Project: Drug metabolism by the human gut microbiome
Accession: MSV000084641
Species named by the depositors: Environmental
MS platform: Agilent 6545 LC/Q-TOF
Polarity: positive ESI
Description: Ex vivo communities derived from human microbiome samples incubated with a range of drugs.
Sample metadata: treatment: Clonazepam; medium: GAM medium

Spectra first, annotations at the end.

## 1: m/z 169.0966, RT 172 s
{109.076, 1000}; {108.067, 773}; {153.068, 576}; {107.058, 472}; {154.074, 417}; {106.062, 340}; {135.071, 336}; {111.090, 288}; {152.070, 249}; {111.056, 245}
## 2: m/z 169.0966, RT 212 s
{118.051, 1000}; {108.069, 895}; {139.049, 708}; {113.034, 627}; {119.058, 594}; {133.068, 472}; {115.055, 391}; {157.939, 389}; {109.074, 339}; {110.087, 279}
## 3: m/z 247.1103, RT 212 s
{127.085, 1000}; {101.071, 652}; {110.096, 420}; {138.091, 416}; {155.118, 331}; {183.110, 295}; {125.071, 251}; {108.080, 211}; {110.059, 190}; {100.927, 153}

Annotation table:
1 (169.0966): Fragments: 152.070 C8H10NO2+, 111.090 C6H11N2+, 109.076 C6H9N2+. C8H13N2O2+; most likely C8H12N2O2 as [M+H]+. No structure assigned. Confidence 0.92.
2 (169.0966): Main product ions: 139.049 C6H7N2O2+, 113.034 C4H5N2O2+. C8H13N2O2+; most likely C8H12N2O2 as [M+H]+. No structure assigned. Confidence 0.90.
Structure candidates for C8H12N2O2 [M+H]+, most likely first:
- 2-(1-Hydroxy-1-methylethyl)-3-methoxypyrazine, COc1nccnc1C(C)(C)O (0.10)
- Cc1cnc(CC(O)CO)cn1 (in silico) (0.04)
- COc1cc(N)c(CO)cc1N (in silico) (0.03)
- not listed (0.83)
3 (247.1103): Main product ions: 138.091 C8H12NO+, 127.085 C6H11N2O+, 110.096 C7H12N+, 101.071 C4H9N2O+. C10H19N2O3S+; most likely C10H18N2O3S as [M+H]+. No structure assigned. Likely class: Carboxylic acids and derivatives. Confidence 0.94.
